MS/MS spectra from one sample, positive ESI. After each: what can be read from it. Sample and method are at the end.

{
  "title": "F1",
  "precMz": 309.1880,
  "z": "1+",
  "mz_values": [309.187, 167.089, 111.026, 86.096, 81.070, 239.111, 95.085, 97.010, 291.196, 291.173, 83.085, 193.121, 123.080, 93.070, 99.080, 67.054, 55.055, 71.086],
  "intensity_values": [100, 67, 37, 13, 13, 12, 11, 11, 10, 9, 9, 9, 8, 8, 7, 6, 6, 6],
  "ann": ["precursor", "C10H15S+", "C6H7S+", "", "C6H9+", "C13H19O2S+ (C5H10 lost)", "C7H11+", "C5H5S+", "", "", "C6H11+", "C12H17O2+", "C8H11O+", "C7H9+", "C6H11O+", "C5H7+", "C4H7+", "C5H11+"]
}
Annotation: Level 4: C18H29O2S+. tR 5.1 min.

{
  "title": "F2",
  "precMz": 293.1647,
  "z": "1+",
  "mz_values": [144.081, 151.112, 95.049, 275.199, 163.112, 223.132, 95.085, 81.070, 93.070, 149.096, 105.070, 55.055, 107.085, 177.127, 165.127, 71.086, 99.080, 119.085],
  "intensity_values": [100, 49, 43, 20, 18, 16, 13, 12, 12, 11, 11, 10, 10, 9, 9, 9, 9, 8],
  "ann": ["C10H10N+", "C10H15O+", "C6H7O+", "", "C11H15O+", "", "C7H11+", "C6H9+", "C7H9+", "C10H13O+", "C8H9+", "C4H7+", "C8H11+", "C12H17O+", "C11H17O+", "C5H11+", "C6H11O+", "C9H11+"]
}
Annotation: [M+H]+ of FA 9:4 amide of tryptamine, C19H20N2O; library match, given at the level the spectrum supports. Belongs to N-acyl amide. tR 5.1 min.

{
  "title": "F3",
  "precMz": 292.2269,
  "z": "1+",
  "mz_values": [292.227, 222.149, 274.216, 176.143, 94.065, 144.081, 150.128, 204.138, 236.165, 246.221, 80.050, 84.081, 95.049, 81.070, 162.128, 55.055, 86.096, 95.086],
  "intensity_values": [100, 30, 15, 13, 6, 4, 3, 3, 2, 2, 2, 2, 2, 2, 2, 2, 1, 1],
  "ann": ["precursor", "C13H20NO2+ (C5H10 lost)", "C18H28NO+ (H2O lost)", "C12H18N+", "C6H8N+", "C10H10N+", "C10H16N+", "C13H18NO+ (C5H12O lost)", "C14H22NO2+ (C4H8 lost)", "C17H28N+ (CH2O2 lost)", "C5H6N+", "C5H10N+", "C6H7O+", "C6H9+", "C11H16N+", "C4H7+", "C5H12N+", "C7H11+"]
}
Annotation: The ion is C18H30NO2+. tR 5.1 min.

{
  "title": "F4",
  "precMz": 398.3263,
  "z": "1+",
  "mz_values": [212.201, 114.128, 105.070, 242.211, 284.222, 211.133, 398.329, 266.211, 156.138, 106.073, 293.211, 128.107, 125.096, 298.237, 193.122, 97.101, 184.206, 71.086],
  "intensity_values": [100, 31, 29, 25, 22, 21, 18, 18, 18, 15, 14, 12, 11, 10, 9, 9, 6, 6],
  "ann": ["C13H26NO+", "C7H16N+", "C8H9+", "C14H28NO2+", "C16H30NO3+", "C12H19O3+", "precursor", "C16H28NO2+", "C9H18NO+", "", "", "C7H14NO+", "C8H13O+", "C17H32NO3+", "C12H17O2+", "C7H13+", "C12H26N+", "C5H11+"]
}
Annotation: Best ion formula, uncertain: C23H44NO4+. tR 5.1 min.

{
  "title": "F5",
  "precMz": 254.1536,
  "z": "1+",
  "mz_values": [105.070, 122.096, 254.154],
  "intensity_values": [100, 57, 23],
  "ann": ["C8H9+", "C8H12N+", "precursor"]
}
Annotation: Likely formula C17H19NO ([M+H]+, ion C17H20NO+). Class: Fatty Acyls. tR 5.1 min.

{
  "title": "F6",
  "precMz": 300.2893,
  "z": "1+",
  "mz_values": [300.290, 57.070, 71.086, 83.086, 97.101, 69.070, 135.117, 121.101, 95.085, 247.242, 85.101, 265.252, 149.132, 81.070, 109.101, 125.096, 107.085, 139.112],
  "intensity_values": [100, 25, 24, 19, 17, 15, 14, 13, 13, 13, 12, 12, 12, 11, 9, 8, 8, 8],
  "ann": ["precursor", "C4H9+", "C5H11+", "C6H11+", "C7H13+", "C5H9+", "C10H15+", "C9H13+", "C7H11+", "C18H31+ (2 H2O + NH3 lost)", "C6H13+", "C18H33O+ (H2O + NH3 lost)", "C11H17+", "C6H9+", "C8H13+", "C8H13O+", "C8H11+", "C9H15O+"]
}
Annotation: The ion is C18H38NO2+. Class: Fatty Acyls. tR 5.1 min.

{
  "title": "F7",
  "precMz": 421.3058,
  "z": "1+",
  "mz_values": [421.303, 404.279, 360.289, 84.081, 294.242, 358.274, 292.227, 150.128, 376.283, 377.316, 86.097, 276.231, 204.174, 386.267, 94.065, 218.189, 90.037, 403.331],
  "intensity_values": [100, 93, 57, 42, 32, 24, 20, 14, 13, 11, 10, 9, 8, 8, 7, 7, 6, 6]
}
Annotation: Not annotated. tR 5.1 min.

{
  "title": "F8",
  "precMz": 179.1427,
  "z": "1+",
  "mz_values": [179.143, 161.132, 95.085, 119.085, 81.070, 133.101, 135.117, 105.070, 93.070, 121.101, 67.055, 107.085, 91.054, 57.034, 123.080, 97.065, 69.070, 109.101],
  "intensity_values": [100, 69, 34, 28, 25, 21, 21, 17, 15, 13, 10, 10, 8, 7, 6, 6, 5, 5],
  "ann": ["precursor", "C12H17+ (H2O lost)", "C7H11+ (C5H8O lost)", "C9H11+ (C3H8O lost)", "C6H9+ (C6H10O lost)", "C10H13+ (C2H6O lost)", "C10H15+ (C2H4O lost)", "C8H9+ (C4H10O lost)", "C7H9+ (C5H10O lost)", "C9H13+ (C3H6O lost)", "C5H7+", "C8H11+ (C4H8O lost)", "C7H7+ (C5H12O lost)", "C3H5O+", "C8H11O+ (C4H8 lost)", "C6H9O+ (C6H10 lost)", "C5H9+", "C8H13+ (C4H6O lost)"]
}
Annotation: Level 3: related to the [M+H-2H2O]+ ion of 10-Hydroxydecanoic acid, O=C(O)CCCCCCCCCO, with +C2H2 (+26.0157 Da). 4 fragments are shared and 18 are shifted. Ion formula C12H19O+. Likely change: C2H2 more (two carbons and a double bond). The link is tentative. tR 5.2 min.

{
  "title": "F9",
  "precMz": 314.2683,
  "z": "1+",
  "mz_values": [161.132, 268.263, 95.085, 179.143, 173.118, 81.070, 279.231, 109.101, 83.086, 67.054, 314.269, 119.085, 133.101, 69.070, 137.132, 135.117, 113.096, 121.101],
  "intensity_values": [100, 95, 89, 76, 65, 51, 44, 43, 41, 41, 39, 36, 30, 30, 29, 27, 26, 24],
  "ann": ["C12H17+", "C17H34NO+ (CH2O2 lost)", "C7H11+", "", "C9H17O3+", "C6H9+", "C18H31O2+ (H2O + NH3 lost)", "C8H13+", "C6H11+", "C5H7+", "precursor", "C9H11+", "C10H13+", "C5H9+", "C10H17+", "C10H15+", "C7H13O+", "C9H13+"]
}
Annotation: The ion is C18H36NO3+. tR 5.2 min.

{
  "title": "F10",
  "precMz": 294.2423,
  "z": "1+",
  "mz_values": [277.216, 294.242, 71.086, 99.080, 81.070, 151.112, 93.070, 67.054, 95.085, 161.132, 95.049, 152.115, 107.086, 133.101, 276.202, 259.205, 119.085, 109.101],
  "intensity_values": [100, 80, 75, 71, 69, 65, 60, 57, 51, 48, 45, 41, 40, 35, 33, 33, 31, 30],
  "ann": ["C18H29O2+ (NH3 lost)", "precursor", "C5H11+", "C6H11O+", "C6H9+", "C10H15O+", "C7H9+", "C5H7+", "C7H11+", "C12H17+", "C6H7O+", "", "C8H11+", "C10H13+", "", "C18H27O+ (H2O + NH3 lost)", "C9H11+", "C8H13+"]
}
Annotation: The ion is C18H32NO2+. tR 5.2 min.

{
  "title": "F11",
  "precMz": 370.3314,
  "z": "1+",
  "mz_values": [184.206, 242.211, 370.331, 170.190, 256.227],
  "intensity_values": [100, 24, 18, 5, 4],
  "ann": ["C12H26N+", "C14H28NO2+", "precursor", "C11H24N+", "C15H30NO2+"]
}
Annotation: The ion is C22H44NO3+. tR 5.2 min.

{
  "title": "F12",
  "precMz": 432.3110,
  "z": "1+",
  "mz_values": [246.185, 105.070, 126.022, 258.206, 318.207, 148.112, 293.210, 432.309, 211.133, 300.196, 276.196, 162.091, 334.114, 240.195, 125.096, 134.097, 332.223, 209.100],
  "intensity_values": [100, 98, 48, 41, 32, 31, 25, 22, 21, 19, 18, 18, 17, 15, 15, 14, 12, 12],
  "ann": ["C16H24NO+", "C8H9+", "", "C14H28NO3+", "C19H28NO3+", "C10H14N+", "C18H29O3+", "precursor", "C12H19O3+", "C19H26NO2+", "C17H26NO2+", "C10H12NO+", "", "C14H26NO2+", "C8H13O+", "C9H12N+", "C20H30NO3+", ""]
}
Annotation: The ion is C26H42NO4+. tR 5.2 min.

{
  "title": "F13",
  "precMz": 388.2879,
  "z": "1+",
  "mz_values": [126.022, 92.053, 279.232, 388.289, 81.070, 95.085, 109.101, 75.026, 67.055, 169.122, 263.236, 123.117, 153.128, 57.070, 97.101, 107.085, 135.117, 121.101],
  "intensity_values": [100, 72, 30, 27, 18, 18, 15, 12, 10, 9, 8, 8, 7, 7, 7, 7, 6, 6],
  "ann": ["C2H8NO3S+", "C3H10NS+", "C18H31O2+", "precursor", "C6H9+", "C7H11+", "C8H13+", "C3H7S+", "C5H7+", "C10H17O2+", "C18H31O+", "C9H15+", "C10H17O+", "C4H9+", "C7H13+", "C8H11+", "C10H15+", "C9H13+"]
}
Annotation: Best ion formula, uncertain: C21H42NO3S+. tR 5.2 min.

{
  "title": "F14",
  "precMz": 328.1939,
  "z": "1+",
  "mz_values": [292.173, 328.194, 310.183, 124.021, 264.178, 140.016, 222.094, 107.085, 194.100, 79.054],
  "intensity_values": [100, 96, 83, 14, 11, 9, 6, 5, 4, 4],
  "ann": ["C17H26NOS+ (2 H2O lost)", "precursor", "C17H28NO2S+ (H2O lost)", "C6H6NS+", "C16H26NS+ (CH2O2 + H2O lost)", "C6H6NOS+", "", "C8H11+", "C11H16NS+", "C6H7+"]
}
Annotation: Likely formula C17H29NO3S ([M+H]+, ion C17H30NO3S+). tR 5.2 min.

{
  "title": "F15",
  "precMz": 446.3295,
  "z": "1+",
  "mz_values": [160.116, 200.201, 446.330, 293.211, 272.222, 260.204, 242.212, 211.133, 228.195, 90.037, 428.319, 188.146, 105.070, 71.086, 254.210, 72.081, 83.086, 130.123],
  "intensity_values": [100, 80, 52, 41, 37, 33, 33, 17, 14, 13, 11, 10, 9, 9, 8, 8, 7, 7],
  "ann": ["C8H18NS+", "C12H26NO+", "precursor", "", "C15H30NO3+", "C14H30NOS+", "C14H28NO2+", "C12H19O3+", "C13H26NO2+", "C3H8NS+", "C24H46NO3S+ (H2O lost)", "C10H22NS+", "C8H9+", "C5H11+", "C15H28NO2+", "C4H10N+", "C6H11+", "C7H16NO+"]
}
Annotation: Best ion formula, uncertain: C24H48NO4S+. tR 5.3 min.

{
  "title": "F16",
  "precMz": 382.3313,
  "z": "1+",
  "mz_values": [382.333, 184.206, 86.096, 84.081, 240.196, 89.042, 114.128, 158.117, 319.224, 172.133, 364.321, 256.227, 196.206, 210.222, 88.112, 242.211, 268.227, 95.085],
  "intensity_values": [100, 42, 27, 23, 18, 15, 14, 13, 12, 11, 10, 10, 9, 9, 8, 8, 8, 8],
  "ann": ["precursor", "C12H26N+", "C5H12N+", "C5H10N+", "C14H26NO2+", "", "C7H16N+", "C8H16NO2+", "", "C9H18NO2+", "C23H42NO2+ (H2O lost)", "C15H30NO2+", "C13H26N+", "C14H28N+", "C5H14N+", "C14H28NO2+", "C16H30NO2+", "C7H11+"]
}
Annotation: The ion is C23H44NO3+. tR 5.3 min.

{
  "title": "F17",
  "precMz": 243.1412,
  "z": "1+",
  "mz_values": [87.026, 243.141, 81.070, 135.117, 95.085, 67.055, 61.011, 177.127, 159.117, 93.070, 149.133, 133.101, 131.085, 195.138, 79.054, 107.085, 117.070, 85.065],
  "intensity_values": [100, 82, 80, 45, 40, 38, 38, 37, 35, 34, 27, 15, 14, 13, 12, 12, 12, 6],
  "ann": ["C4H7S+", "precursor", "C6H9+", "C10H15+", "C7H11+", "C5H7+", "C2H5S+", "C12H17O+ (CH6OS lost)", "C12H15+ (CH8O2S lost)", "C7H9+", "C11H17+ (C2H6O2S lost)", "C10H13+", "C10H11+", "C12H19O2+ (CH4S lost)", "C6H7+", "C8H11+", "C9H9+", "C5H9O+"]
}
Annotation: The ion is C13H23O2S+. tR 5.3 min.

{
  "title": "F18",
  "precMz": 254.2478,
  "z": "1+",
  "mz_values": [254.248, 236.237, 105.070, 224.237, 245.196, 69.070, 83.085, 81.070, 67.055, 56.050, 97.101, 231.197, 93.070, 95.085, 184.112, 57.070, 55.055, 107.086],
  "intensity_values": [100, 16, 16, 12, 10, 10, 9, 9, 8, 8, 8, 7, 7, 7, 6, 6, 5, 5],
  "ann": ["precursor", "C16H30N+ (H2O lost)", "C8H9+", "C15H30N+ (CH2O lost)", "", "C5H9+", "C6H11+", "C6H9+", "C5H7+", "C3H6N+", "C7H13+", "", "C7H9+", "C7H11+", "", "C4H9+", "C4H7+", "C8H11+"]
}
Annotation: The ion is C16H32NO+. tR 5.3 min.

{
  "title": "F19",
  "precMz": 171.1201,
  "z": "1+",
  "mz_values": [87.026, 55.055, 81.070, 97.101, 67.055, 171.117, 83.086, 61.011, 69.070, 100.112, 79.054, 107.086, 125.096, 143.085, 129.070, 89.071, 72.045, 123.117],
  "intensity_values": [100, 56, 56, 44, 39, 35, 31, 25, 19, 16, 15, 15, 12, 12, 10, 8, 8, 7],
  "ann": ["C4H7S+ (C6H12 lost)", "C4H7+", "C6H9+ (C4H10S lost)", "C7H13+ (C3H6S lost)", "C5H7+", "", "C6H11+ (C4H8S lost)", "C2H5S+", "C5H9+", "", "C6H7+ (C4H12S lost)", "C8H11+ (C2H8S lost)", "", "", "", "", "", "C9H15+ (CH4S lost)"]
}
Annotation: The ion is C10H19S+. tR 5.4 min.
Possible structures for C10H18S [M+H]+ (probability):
  CCCCCCC=CC=CS (in silico), p=0.06
  2-hexyl-2,3-dihydrothiophene, CCCCCCC1CC=CS1, p=0.06
  CCCCCC=CC=CSC (in silico), p=0.04
  not listed, p=0.84

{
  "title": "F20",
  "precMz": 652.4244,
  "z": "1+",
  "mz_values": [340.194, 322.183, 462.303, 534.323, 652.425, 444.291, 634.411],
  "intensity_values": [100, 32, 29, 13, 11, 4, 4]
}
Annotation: Not annotated. tR 5.4 min.

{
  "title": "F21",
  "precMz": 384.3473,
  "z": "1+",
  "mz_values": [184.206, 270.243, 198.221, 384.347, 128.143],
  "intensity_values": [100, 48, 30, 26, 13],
  "ann": ["C12H26N+", "C16H32NO2+", "C13H28N+", "precursor", "C8H18N+"]
}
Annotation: Best ion formula, uncertain: C23H46NO3+. tR 5.4 min.

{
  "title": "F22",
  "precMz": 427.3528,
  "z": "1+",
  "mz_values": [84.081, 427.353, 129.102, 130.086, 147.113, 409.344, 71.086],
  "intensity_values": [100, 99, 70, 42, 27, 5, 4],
  "ann": ["C5H10N+", "precursor", "C6H13N2O+", "C6H12NO2+", "C6H15N2O2+", "C24H45N2O3+ (H2O lost)", "C5H11+"]
}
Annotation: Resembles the [M+H]+ spectrum of Lys-C16:0 (CCCCCCCCCCCCCCCC(=O)NC(CCCCN)C(=O)O, m/z 385.3425); the precursor differs by +C2H2O. 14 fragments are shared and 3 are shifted. So [M+H]+ of C24H46N2O4. tR 5.4 min.

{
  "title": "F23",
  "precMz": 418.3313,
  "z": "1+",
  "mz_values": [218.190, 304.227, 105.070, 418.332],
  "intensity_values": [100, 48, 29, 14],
  "ann": ["C15H24N+", "C19H30NO2+", "C8H9+", "precursor"]
}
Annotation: The ion is C26H44NO3+. tR 5.5 min.

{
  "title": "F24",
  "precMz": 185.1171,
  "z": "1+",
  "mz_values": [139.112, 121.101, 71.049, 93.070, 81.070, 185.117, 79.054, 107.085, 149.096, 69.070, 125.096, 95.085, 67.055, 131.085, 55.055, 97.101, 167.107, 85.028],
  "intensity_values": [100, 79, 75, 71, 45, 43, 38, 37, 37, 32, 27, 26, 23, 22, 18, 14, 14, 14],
  "ann": ["C9H15O+ (CH2O2 lost)", "C9H13+ (CH2O2 + H2O lost)", "C4H7O+", "C7H9+ (C3H8O3 lost)", "C6H9+", "precursor", "C6H7+", "C8H11+ (C2H6O3 lost)", "C10H13O+ (2 H2O lost)", "C5H9+", "C8H13O+ (C2H4O2 lost)", "C7H11+ (C3H6O3 lost)", "C5H7+", "C10H11+ (3 H2O lost)", "C4H7+", "C7H13+ (C3H4O3 lost)", "C10H15O2+ (H2O lost)", "C4H5O2+"]
}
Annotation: The ion is C10H17O3+. tR 5.5 min.

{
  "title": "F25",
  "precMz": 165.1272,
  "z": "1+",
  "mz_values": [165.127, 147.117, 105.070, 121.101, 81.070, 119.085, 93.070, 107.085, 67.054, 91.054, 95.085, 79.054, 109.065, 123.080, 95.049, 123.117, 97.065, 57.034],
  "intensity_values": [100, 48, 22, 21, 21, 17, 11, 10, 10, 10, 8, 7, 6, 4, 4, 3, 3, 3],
  "ann": ["precursor", "C11H15+ (H2O lost)", "C8H9+ (C3H8O lost)", "C9H13+ (C2H4O lost)", "C6H9+ (C5H8O lost)", "C9H11+ (C2H6O lost)", "C7H9+ (C4H8O lost)", "C8H11+ (C3H6O lost)", "C5H7+ (C6H10O lost)", "C7H7+ (C4H10O lost)", "C7H11+ (C4H6O lost)", "C6H7+ (C5H10O lost)", "C7H9O+ (C4H8 lost)", "C8H11O+ (C3H6 lost)", "C6H7O+ (C5H10 lost)", "C9H15+ (C2H2O lost)", "C6H9O+ (C5H8 lost)", "C3H5O+"]
}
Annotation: The ion is C11H17O+. Class: Organooxygen compounds. tR 5.5 min.

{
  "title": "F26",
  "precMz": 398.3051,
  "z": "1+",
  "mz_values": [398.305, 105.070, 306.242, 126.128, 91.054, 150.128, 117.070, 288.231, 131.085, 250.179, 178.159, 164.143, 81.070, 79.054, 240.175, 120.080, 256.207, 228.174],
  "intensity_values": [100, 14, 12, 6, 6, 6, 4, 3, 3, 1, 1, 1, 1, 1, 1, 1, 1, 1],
  "ann": ["precursor", "C8H9+", "C19H32NO2+ (C7H8 lost)", "C8H16N+", "C7H7+", "C10H16N+", "C9H9+", "", "C10H11+", "", "C12H20N+", "C11H18N+", "C6H9+", "C6H7+", "C17H22N+", "C8H10N+", "C18H26N+", "C16H22N+"]
}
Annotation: The ion is C26H40NO2+. tR 5.5 min.

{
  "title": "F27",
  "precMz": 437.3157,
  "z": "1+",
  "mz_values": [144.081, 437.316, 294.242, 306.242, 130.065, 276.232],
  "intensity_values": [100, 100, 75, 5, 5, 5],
  "ann": ["C10H10N+", "precursor", "C18H32NO2+", "C19H32NO2+", "C9H8N+", "C18H30NO+"]
}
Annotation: Likely formula C28H40N2O2 ([M+H]+, ion C28H41N2O2+). tR 5.5 min.
Possible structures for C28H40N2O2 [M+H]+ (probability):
  O=C(O)CCCCC=CCC=CCC=CCCCCCNCCc1c[nH]c2ccccc12 (in silico), p=0.12
  not listed, p=0.88

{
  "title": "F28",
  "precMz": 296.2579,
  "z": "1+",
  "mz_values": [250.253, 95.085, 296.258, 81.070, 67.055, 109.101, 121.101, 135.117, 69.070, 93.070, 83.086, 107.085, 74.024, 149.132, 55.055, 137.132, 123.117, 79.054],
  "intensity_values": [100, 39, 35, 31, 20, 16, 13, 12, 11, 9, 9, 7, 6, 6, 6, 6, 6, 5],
  "ann": ["C17H32N+ (CH2O2 lost)", "C7H11+", "precursor", "C6H9+", "C5H7+", "C8H13+", "C9H13+", "C10H15+", "C5H9+", "C7H9+", "C6H11+", "C8H11+", "C2H4NO2+", "C11H17+", "C4H7+", "C10H17+", "C9H15+", "C6H7+"]
}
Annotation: The ion is C18H34NO2+. tR 5.6 min.

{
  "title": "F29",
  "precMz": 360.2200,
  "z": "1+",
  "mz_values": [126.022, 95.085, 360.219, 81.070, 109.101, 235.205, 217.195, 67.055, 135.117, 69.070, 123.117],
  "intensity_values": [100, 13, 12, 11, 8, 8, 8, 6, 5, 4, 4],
  "ann": ["C2H8NO3S+", "C7H11+", "precursor", "C6H9+", "C8H13+", "C16H27O+", "C16H25+", "C5H7+", "C10H15+", "C5H9+", "C9H15+"]
}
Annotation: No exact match. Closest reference: FA 18:2 amide of taurine ([M+H]+ 388.2516), shifted by -28.0313 (-C2H4). (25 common, 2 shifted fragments) So [M+H]+ of C18H33NO4S. Likely change: C2H4 fewer (chain two carbons shorter). tR 5.6 min.

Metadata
Source given for the study: environmental samples
MS platform: Q Exactive
Study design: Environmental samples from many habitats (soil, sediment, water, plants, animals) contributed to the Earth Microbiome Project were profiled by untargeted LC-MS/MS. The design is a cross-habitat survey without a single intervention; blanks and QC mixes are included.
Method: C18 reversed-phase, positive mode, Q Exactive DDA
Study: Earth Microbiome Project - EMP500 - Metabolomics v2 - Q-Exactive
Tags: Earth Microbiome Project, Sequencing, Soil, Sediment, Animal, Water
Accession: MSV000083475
